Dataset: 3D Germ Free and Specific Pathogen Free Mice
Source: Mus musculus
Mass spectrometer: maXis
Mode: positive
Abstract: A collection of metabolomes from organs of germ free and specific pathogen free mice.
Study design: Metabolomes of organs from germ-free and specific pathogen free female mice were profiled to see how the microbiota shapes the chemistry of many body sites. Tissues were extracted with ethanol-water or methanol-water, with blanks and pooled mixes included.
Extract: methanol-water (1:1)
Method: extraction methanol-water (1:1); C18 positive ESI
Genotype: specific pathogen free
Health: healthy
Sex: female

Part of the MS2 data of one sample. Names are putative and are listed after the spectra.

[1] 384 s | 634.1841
(74.891, 9)|(109.097, 6)|(120.083, 8) = C5H11FNO+|(164.917, 8)|(166.065, 6) = C12H8N+|(201.135, 7)|(218.009, 8)|(218.106, 6)|(229.196, 7)|(265.173, 8)|(361.684, 9)|(362.947, 10)|(368.952, 7)|(391.072, 6)|(414.820, 7)|(423.271, 7)|(473.195, 7)|(515.165, 12)|(553.533, 6)|(557.160, 12)|(558.174, 8) = C23H29FN3O12+ loss of C3H2F2|(559.167, 7)|(573.148, 6)|(573.254, 6)|(576.008, 7)|(588.098, 8)|(610.969, 7)|(614.129, 6)|(614.180, 12) = C26H30F2N3O12+ loss of HF|(616.177, 100) = C26H29F3N3O11+ loss of H2O|(617.181, 35)|(617.263, 9)|(618.190, 16)|(619.157, 7)|(631.111, 7)|(632.168, 8)
[2] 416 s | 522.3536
(84.966, 12)|(86.093, 14)|(95.084, 9)|(98.985, 14) = H4O4P+|(104.108, 19)|(109.102, 12) = C8H13+|(124.999, 19) = C2H6O4P+|(125.090, 12)|(135.121, 15)|(164.996, 11)|(165.162, 11)|(167.984, 11)|(169.094, 10)|(173.017, 12)|(184.075, 100) = C12H10NO+|(185.080, 25)|(203.073, 10)|(211.149, 9) = C16H19+|(250.183, 12)|(261.140, 15)|(264.267, 10) = C18H34N+|(280.988, 14)|(289.025, 10)|(295.229, 12)|(305.220, 12)|(311.065, 11)|(331.080, 13)|(339.283, 11)|(340.291, 12)|(352.283, 12) = C21H38NO3+|(354.297, 9)|(357.150, 10)|(463.211, 18)|(476.182, 10)|(479.206, 11)|(485.340, 12)
[3] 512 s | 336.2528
(82.041, 8)|(83.096, 10)|(95.049, 10) = C6H7O+|(96.087, 10)|(97.062, 9)|(107.027, 10)|(109.064, 11) = C7H9O+|(109.106, 12)|(110.058, 10)|(121.104, 5)|(123.079, 9)|(125.170, 8)|(131.089, 8)|(137.129, 8)|(138.855, 10)|(149.083, 13)|(149.968, 10)|(150.092, 10) = C9H12NO+|(151.044, 9)|(152.108, 9)|(155.000, 6)|(159.113, 6)|(163.117, 10)|(165.091, 8) = C10H13O2+|(173.030, 8)|(182.118, 6) = C10H16NO2+|(194.078, 12)|(195.090, 12) = C10H13NO3+•|(197.026, 8)|(224.127, 100) = C12H18NO3+|(225.127, 19)|(225.158, 7)|(247.093, 7)|(276.121, 12)|(307.203, 10)|(336.250, 19) = precursor
[4] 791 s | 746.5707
(90.976, 9)|(95.083, 10)|(97.104, 10)|(98.983, 9)|(109.095, 9)|(110.109, 11)|(111.117, 9) = C8H15+|(113.129, 9)|(121.107, 11)|(123.120, 11)|(133.100, 10)|(135.119, 14)|(165.160, 9)|(183.831, 11)|(184.072, 31) = C5H15NO4P+|(184.122, 9)|(196.009, 12)|(200.953, 15)|(216.922, 19)|(226.950, 20)|(230.094, 12) = C10H17NO3P+|(233.092, 11)|(247.241, 11) = C18H31+|(265.255, 9)|(266.252, 12)|(267.262, 9)|(270.984, 19)|(336.929, 10)|(404.921, 15)|(454.356, 9) = C26H48NO5+|(479.098, 11)|(537.393, 14) = C28H58O7P+|(605.550, 100) = C39H73O4+|(606.551, 37)|(607.551, 26)|(607.595, 9)

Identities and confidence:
1 (634.1841): Level 4: C26H30F3N3O12 | [M+H]+.
2 (522.3536): Lipid: LPC 18:1 (C26H52NO7P, [M+H]+).
3 (336.2528): Ion formula C20H34NO3+; adduct and structure open.
4 (746.5707): Ion formula C41H81NO8P+; adduct and structure open. Class: Glycerophospholipids.
